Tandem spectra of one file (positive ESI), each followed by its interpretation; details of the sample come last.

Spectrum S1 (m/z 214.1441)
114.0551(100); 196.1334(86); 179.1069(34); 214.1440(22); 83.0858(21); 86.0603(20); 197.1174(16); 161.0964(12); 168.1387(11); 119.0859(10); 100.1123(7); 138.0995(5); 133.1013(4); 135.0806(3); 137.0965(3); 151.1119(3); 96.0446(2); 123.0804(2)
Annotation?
Ion C11H20NO3+, likely [M+H]+ of C11H19NO3; structure open. Class: Fatty Acyls. Retention time: 2.6 min.
Peak assignments: m/z 214.1440 C11H20NO3+ precursor | m/z 197.1174 C11H17O3+ loss of NH3 | m/z 196.1334 C11H18NO2+ loss of H2O | m/z 179.1069 C11H15O2+ loss of H2O + NH3 | m/z 168.1387 C10H18NO+ loss of CH2O2 | m/z 161.0964 C11H13O+ loss of 2 H2O + NH3 | m/z 119.0859 C9H11+ loss of C2H9NO3 | m/z 114.0551 C5H8NO2+ | m/z 100.1123 C6H14N+ | m/z 86.0603 C4H8NO+ | m/z 83.0858 C6H11+
Structure candidates for C11H19NO3 [M+H]+, most likely first: 5-(cyclohexylamino)-5-oxopentanoic acid, O=C(O)CCCC(=O)NC1CCCCC1 (in silico) 11% | something else 89%

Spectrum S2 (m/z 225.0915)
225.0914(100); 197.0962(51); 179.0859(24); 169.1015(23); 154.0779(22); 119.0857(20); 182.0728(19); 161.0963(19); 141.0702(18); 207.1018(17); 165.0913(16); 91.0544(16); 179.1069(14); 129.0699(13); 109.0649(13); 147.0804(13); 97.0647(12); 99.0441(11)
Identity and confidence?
The ion is C15H13O2+. Retention time: 2.6 min.
Peak assignments: m/z 225.0914 C15H13O2+ precursor | m/z 197.0962 C14H13O+ loss of CO | m/z 179.0859 C14H11+ loss of CH2O2 | m/z 169.1015 C13H13+ loss of C2O2 | m/z 141.0702 C11H9+ loss of C4H4O2 | m/z 129.0699 C10H9+ loss of C5H4O2 | m/z 109.0649 C7H9O+ | m/z 99.0441 C5H7O2+ | m/z 91.0544 C7H7+

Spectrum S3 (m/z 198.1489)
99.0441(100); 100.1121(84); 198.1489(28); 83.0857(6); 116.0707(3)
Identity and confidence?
Ion C11H20NO2+, likely [M+H]+ of C11H19NO2; structure open. Retention time: 2.6 min.
Peak assignments: m/z 198.1489 C11H20NO2+ precursor | m/z 100.1121 C6H14N+ loss of C5H6O2 | m/z 99.0441 C5H7O2+ loss of C6H13N | m/z 83.0857 C6H11+
Structure candidates for C11H19NO2 [M+H]+, most likely first: N-cyclohexyl-4-oxopentanamide, CC(=O)CCC(=O)NC1CCCCC1 36% | something else 64%

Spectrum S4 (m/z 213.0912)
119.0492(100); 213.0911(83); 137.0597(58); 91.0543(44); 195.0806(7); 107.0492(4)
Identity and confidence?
The ion is C14H13O2+. Retention time: 2.6 min.
Peak assignments: m/z 213.0911 C14H13O2+ precursor | m/z 195.0806 C14H11O+ loss of H2O | m/z 137.0597 C8H9O2+ loss of C6H4 | m/z 119.0492 C8H7O+ loss of C6H6O | m/z 107.0492 C7H7O+ | m/z 91.0543 C7H7+
Structure candidates, most likely first: stilbene-4,4'-diol, Oc1ccc(C=Cc2ccc(O)cc2)cc1 as [M+H]+ 6% | OCc1ccc(O)c(Cc2ccc(O)cc2)c1 as [M+H-H2O]+ 5% | something else 89%

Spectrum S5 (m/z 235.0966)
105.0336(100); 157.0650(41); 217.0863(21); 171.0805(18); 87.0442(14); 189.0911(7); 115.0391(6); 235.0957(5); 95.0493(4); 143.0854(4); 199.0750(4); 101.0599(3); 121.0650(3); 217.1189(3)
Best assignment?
The ion is C13H15O4+. Retention time: 2.7 min.
Peak assignments: m/z 235.0957 C13H15O4+ precursor | m/z 217.0863 C13H13O3+ loss of H2O | m/z 199.0750 C13H11O2+ loss of 2 H2O | m/z 189.0911 C12H13O2+ loss of CH2O2 | m/z 171.0805 C12H11O+ loss of CH2O2 + H2O | m/z 157.0650 C11H9O+ loss of C2H6O3 | m/z 143.0854 C11H11+ loss of C2H4O4 | m/z 115.0391 C5H7O3+ | m/z 105.0336 C7H5O+ | m/z 95.0493 C6H7O+ | m/z 87.0442 C4H7O2+

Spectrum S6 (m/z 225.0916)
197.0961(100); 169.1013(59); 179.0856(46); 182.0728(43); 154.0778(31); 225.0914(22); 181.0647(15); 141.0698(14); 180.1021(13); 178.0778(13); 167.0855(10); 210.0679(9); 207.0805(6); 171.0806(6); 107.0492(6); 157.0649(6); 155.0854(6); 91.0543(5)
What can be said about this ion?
The ion is C15H13O2+. Retention time: 2.7 min.
Peak assignments: m/z 225.0914 C15H13O2+ precursor | m/z 207.0805 C15H11O+ loss of H2O | m/z 197.0961 C14H13O+ loss of CO | m/z 181.0647 C13H9O+ loss of C2H4O | m/z 179.0856 C14H11+ loss of CH2O2 | m/z 171.0806 C12H11O+ loss of C3H2O | m/z 169.1013 C13H13+ loss of C2O2 | m/z 167.0855 C13H11+ loss of C2H2O2 | m/z 157.0649 C11H9O+ loss of C4H4O | m/z 155.0854 C12H11+ loss of C3H2O2 | m/z 141.0698 C11H9+ loss of C4H4O2 | m/z 107.0492 C7H7O+ | m/z 91.0543 C7H7+

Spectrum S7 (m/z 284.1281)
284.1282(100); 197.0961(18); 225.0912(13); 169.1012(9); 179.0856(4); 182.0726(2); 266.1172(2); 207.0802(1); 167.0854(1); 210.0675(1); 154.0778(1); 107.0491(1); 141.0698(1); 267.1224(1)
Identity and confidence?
Ion C17H18NO3+, likely [M+H]+ of C17H17NO3; structure open. Retention time: 2.7 min.
Peak assignments: m/z 284.1282 C17H18NO3+ precursor | m/z 266.1172 C17H16NO2+ loss of H2O | m/z 225.0912 C15H13O2+ loss of C2H5NO | m/z 207.0802 C15H11O+ loss of C2H7NO2 | m/z 197.0961 C14H13O+ loss of C3H5NO2 | m/z 179.0856 C14H11+ | m/z 169.1012 C13H13+ | m/z 167.0854 C13H11+ | m/z 141.0698 C11H9+ | m/z 107.0491 C7H7O+

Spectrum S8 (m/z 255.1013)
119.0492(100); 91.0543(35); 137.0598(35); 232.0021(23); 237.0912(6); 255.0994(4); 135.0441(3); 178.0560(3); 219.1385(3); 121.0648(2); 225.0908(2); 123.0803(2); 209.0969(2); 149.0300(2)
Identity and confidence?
Ion C16H15O3+, likely [M+H]+ of C16H14O3; structure open. Retention time: 2.8 min.
Peak assignments: m/z 255.0994 C16H15O3+ precursor | m/z 237.0912 C16H13O2+ loss of H2O | m/z 137.0598 C8H9O2+ | m/z 119.0492 C8H7O+ | m/z 91.0543 C7H7+

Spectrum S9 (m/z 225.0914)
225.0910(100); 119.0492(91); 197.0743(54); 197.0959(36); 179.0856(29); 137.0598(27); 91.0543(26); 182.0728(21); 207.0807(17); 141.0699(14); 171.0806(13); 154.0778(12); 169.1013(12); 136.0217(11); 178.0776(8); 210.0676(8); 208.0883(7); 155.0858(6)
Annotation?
The ion is C15H13O2+. Retention time: 2.9 min.
Peak assignments: m/z 225.0910 C15H13O2+ precursor | m/z 207.0807 C15H11O+ loss of H2O | m/z 197.0959 C14H13O+ loss of CO | m/z 179.0856 C14H11+ loss of CH2O2 | m/z 171.0806 C12H11O+ loss of C3H2O | m/z 169.1013 C13H13+ loss of C2O2 | m/z 155.0858 C12H11+ loss of C3H2O2 | m/z 141.0699 C11H9+ loss of C4H4O2 | m/z 137.0598 C8H9O2+ loss of C7H4 | m/z 119.0492 C8H7O+ | m/z 91.0543 C7H7+

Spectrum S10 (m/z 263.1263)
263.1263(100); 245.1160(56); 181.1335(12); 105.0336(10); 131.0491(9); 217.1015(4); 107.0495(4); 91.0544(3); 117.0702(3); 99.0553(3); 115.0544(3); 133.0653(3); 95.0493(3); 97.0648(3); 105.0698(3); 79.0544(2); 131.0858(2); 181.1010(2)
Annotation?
The ion is C15H19O4+. Retention time: 2.9 min.
Peak assignments: m/z 263.1263 C15H19O4+ precursor | m/z 245.1160 C15H17O3+ loss of H2O | m/z 181.1010 C14H13+ loss of CH6O4 | m/z 133.0653 C9H9O+ | m/z 131.0858 C10H11+ | m/z 131.0491 C9H7O+ | m/z 117.0702 C9H9+ | m/z 115.0544 C9H7+ | m/z 107.0495 C7H7O+ | m/z 105.0698 C8H9+ | m/z 105.0336 C7H5O+ | m/z 97.0648 C6H9O+ | m/z 95.0493 C6H7O+ | m/z 91.0544 C7H7+ | m/z 79.0544 C6H7+

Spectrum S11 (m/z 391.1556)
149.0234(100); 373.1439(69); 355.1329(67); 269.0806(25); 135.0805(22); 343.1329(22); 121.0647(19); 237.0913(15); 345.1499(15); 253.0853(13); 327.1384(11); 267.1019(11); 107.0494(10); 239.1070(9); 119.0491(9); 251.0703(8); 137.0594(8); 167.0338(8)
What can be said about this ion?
Ion C24H23O5+, likely [M+H]+ of C24H22O5; structure open. Retention time: 2.9 min.
Peak assignments: m/z 373.1439 C24H21O4+ loss of H2O | m/z 355.1329 C24H19O3+ loss of 2 H2O | m/z 345.1499 C23H21O3+ loss of CH2O2 | m/z 343.1329 C23H19O3+ loss of CH4O2 | m/z 327.1384 C23H19O2+ loss of CH2O2 + H2O | m/z 269.0806 C16H13O4+ | m/z 267.1019 C17H15O3+ | m/z 253.0853 C16H13O3+ | m/z 251.0703 C16H11O3+ | m/z 239.1070 C16H15O2+ | m/z 237.0913 C16H13O2+ | m/z 167.0338 C8H7O4+ | m/z 149.0234 C8H5O3+ | m/z 137.0594 C8H9O2+ | m/z 135.0805 C9H11O+ | m/z 121.0647 C8H9O+ | m/z 119.0491 C8H7O+ | m/z 107.0494 C7H7O+

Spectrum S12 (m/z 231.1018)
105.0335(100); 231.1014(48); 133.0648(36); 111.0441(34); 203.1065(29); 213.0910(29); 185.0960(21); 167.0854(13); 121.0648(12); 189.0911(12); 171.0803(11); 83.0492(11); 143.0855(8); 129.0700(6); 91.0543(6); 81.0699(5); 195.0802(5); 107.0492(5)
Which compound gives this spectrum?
The ion is C14H15O3+. Retention time: 3.0 min.
Peak assignments: m/z 231.1014 C14H15O3+ precursor | m/z 213.0910 C14H13O2+ loss of H2O | m/z 203.1065 C13H15O2+ loss of CO | m/z 195.0802 C14H11O+ loss of 2 H2O | m/z 189.0911 C12H13O2+ loss of C2H2O | m/z 185.0960 C13H13O+ loss of CH2O2 | m/z 171.0803 C12H11O+ loss of C2H4O2 | m/z 167.0854 C13H11+ loss of CH2O2 + H2O | m/z 143.0855 C11H11+ loss of C3H4O3 | m/z 133.0648 C9H9O+ loss of C5H6O2 | m/z 129.0700 C10H9+ | m/z 121.0648 C8H9O+ | m/z 111.0441 C6H7O2+ | m/z 107.0492 C7H7O+ | m/z 105.0335 C7H5O+ | m/z 91.0543 C7H7+ | m/z 83.0492 C5H7O+ | m/z 81.0699 C6H9+

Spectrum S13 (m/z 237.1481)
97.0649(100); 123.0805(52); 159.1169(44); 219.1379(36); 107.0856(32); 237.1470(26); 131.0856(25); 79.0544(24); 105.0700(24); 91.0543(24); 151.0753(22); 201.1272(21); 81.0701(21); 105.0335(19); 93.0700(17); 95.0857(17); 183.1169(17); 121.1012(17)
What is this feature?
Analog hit: 8-[3-oxo-2-[(E)-pent-2-enyl]cyclopenten-1-yl]octanoic acid | CCC=CCC1=C(CCCCCCCC(=O)O)CCC1=O | [M+H]+ | delta -56.0626 | -C4H8. So [M+H]+ of C14H20O3. The formula is firmer than the structure. Retention time: 3.0 min.
Peak assignments: m/z 237.1470 C14H21O3+ precursor | m/z 219.1379 C14H19O2+ loss of H2O | m/z 201.1272 C14H17O+ loss of 2 H2O | m/z 183.1169 C14H15+ loss of 3 H2O | m/z 159.1169 C12H15+ loss of C2H6O3 | m/z 131.0856 C10H11+ | m/z 123.0805 C8H11O+ | m/z 121.1012 C9H13+ | m/z 107.0856 C8H11+ | m/z 105.0700 C8H9+ | m/z 97.0649 C6H9O+ | m/z 95.0857 C7H11+ | m/z 93.0700 C7H9+ | m/z 91.0543 C7H7+ | m/z 81.0701 C6H9+ | m/z 79.0544 C6H7+

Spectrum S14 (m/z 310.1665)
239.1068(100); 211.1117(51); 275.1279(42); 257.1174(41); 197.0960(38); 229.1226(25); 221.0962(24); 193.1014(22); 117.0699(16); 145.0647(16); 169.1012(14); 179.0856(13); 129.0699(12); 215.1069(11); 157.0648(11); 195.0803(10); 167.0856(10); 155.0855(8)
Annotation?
Ion C16H24NO5+, likely [M+NH4]+ of C16H20O5; structure open. Retention time: 3.0 min.
Peak assignments: m/z 275.1279 C16H19O4+ loss of H2O + NH3 | m/z 257.1174 C16H17O3+ loss of 2 H2O + NH3 | m/z 239.1068 C16H15O2+ loss of H9NO3 | m/z 229.1226 C15H17O2+ loss of CH7NO3 | m/z 221.0962 C16H13O+ loss of H11NO4 | m/z 215.1069 C14H15O2+ loss of C2H9NO3 | m/z 211.1117 C15H15O+ loss of CH9NO4 | m/z 197.0960 C14H13O+ | m/z 195.0803 C14H11O+ | m/z 193.1014 C15H13+ | m/z 179.0856 C14H11+ | m/z 169.1012 C13H13+ | m/z 167.0856 C13H11+ | m/z 157.0648 C11H9O+ | m/z 155.0855 C12H11+ | m/z 145.0647 C10H9O+ | m/z 129.0699 C10H9+ | m/z 117.0699 C9H9+

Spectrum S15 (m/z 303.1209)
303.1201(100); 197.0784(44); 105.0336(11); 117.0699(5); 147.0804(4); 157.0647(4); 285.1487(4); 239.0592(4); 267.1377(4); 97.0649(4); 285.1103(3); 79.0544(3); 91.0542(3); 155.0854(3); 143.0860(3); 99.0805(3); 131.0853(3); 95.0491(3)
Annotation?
Ion C15H20NaO5+, likely [M+Na]+ of C15H20O5; structure open. Retention time: 3.0 min.
Peak assignments: m/z 303.1201 C15H20NaO5+ precursor | m/z 285.1103 C15H18NaO4+ loss of H2O | m/z 197.0784 C8H14NaO4+ | m/z 157.0647 C11H9O+ | m/z 155.0854 C12H11+ | m/z 147.0804 C10H11O+ | m/z 143.0860 C11H11+ | m/z 131.0853 C10H11+ | m/z 117.0699 C9H9+ | m/z 105.0336 C7H5O+ | m/z 99.0805 C6H11O+ | m/z 97.0649 C6H9O+ | m/z 95.0491 C6H7O+ | m/z 91.0542 C7H7+ | m/z 79.0544 C6H7+

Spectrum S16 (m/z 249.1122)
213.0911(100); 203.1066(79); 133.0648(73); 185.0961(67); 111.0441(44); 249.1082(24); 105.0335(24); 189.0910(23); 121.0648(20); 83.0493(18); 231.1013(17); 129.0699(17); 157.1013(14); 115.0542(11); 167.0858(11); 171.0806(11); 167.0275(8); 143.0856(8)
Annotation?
The ion is C14H17O4+. Retention time: 3.0 min.
Peak assignments: m/z 231.1013 C14H15O3+ loss of H2O | m/z 213.0911 C14H13O2+ loss of 2 H2O | m/z 203.1066 C13H15O2+ loss of CH2O2 | m/z 189.0910 C12H13O2+ loss of C2H4O2 | m/z 185.0961 C13H13O+ loss of CH2O2 + H2O | m/z 171.0806 C12H11O+ loss of C2H6O3 | m/z 167.0858 C13H11+ loss of CH6O4 | m/z 157.1013 C12H13+ loss of C2H4O4 | m/z 143.0856 C11H11+ | m/z 133.0648 C9H9O+ | m/z 129.0699 C10H9+ | m/z 121.0648 C8H9O+ | m/z 115.0542 C9H7+ | m/z 111.0441 C6H7O2+ | m/z 105.0335 C7H5O+ | m/z 83.0493 C5H7O+

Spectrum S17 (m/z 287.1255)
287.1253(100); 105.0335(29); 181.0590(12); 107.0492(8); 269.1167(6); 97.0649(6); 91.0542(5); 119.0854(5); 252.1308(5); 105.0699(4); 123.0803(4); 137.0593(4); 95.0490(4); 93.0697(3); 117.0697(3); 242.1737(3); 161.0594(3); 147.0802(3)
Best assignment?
The ion is C15H20NaO4+. Another ion of the same compound would help confirm this. Retention time: 3.0 min.
Peak assignments: m/z 287.1253 C15H20NaO4+ precursor | m/z 269.1167 C15H18NaO3+ loss of H2O | m/z 161.0594 C10H9O2+ | m/z 147.0802 C10H11O+ | m/z 137.0593 C8H9O2+ | m/z 123.0803 C8H11O+ | m/z 119.0854 C9H11+ | m/z 117.0697 C9H9+ | m/z 107.0492 C7H7O+ | m/z 105.0699 C8H9+ | m/z 105.0335 C7H5O+ | m/z 97.0649 C6H9O+ | m/z 95.0490 C6H7O+ | m/z 93.0697 C7H9+ | m/z 91.0542 C7H7+

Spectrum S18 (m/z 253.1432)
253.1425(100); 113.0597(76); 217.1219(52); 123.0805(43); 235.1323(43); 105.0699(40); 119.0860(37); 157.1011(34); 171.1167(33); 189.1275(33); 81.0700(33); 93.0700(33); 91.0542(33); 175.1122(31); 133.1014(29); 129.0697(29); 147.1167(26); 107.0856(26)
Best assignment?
Ion C14H21O4+, likely [M+H]+ of C14H20O4; structure open. Retention time: 3.0 min.
Peak assignments: m/z 253.1425 C14H21O4+ precursor | m/z 235.1323 C14H19O3+ loss of H2O | m/z 217.1219 C14H17O2+ loss of 2 H2O | m/z 189.1275 C13H17O+ loss of CH2O2 + H2O | m/z 175.1122 C12H15O+ loss of C2H6O3 | m/z 171.1167 C13H15+ loss of CH6O4 | m/z 157.1011 C12H13+ loss of C2H8O4 | m/z 147.1167 C11H15+ | m/z 133.1014 C10H13+ | m/z 129.0697 C10H9+ | m/z 123.0805 C8H11O+ | m/z 119.0860 C9H11+ | m/z 113.0597 C6H9O2+ | m/z 107.0856 C8H11+ | m/z 105.0699 C8H9+ | m/z 93.0700 C7H9+ | m/z 91.0542 C7H7+ | m/z 81.0700 C6H9+

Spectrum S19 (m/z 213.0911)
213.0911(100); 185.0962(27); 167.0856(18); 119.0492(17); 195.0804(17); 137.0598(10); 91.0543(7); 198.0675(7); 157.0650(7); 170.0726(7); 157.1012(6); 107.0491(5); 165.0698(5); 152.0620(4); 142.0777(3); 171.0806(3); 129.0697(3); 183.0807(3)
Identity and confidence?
The ion is C14H13O2+. Retention time: 3.1 min.
Peak assignments: m/z 213.0911 C14H13O2+ precursor | m/z 195.0804 C14H11O+ loss of H2O | m/z 185.0962 C13H13O+ loss of CO | m/z 183.0807 C13H11O+ loss of CH2O | m/z 171.0806 C12H11O+ loss of C2H2O | m/z 167.0856 C13H11+ loss of CH2O2 | m/z 165.0698 C13H9+ loss of CH4O2 | m/z 157.1012 C12H13+ loss of C2O2 | m/z 157.0650 C11H9O+ loss of C3H4O | m/z 137.0598 C8H9O2+ loss of C6H4 | m/z 129.0697 C10H9+ loss of C4H4O2 | m/z 119.0492 C8H7O+ loss of C6H6O | m/z 107.0491 C7H7O+ | m/z 91.0543 C7H7+

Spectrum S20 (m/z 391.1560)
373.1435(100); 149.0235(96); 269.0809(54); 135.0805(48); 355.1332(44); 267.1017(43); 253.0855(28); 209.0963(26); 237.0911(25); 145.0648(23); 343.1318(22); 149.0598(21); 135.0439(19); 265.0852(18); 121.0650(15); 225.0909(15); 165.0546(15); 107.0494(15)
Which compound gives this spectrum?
Ion C24H23O5+, likely [M+H]+ of C24H22O5; structure open. Retention time: 3.1 min.
Peak assignments: m/z 373.1435 C24H21O4+ loss of H2O | m/z 355.1332 C24H19O3+ loss of 2 H2O | m/z 343.1318 C23H19O3+ loss of CH4O2 | m/z 269.0809 C16H13O4+ | m/z 267.1017 C17H15O3+ | m/z 265.0852 C17H13O3+ | m/z 253.0855 C16H13O3+ | m/z 237.0911 C16H13O2+ | m/z 225.0909 C15H13O2+ | m/z 209.0963 C15H13O+ | m/z 165.0546 C9H9O3+ | m/z 149.0598 C9H9O2+ | m/z 149.0235 C8H5O3+ | m/z 145.0648 C10H9O+ | m/z 135.0805 C9H11O+ | m/z 135.0439 C8H7O2+ | m/z 121.0650 C8H9O+ | m/z 107.0494 C7H7O+

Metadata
Organism or sample type: Marinobacter
MS platform: Q Exactive
Preparation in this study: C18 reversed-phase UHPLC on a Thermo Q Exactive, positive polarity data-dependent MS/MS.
Study: Bacterial inhibitory zone exp 20190118
Tags: bacteria
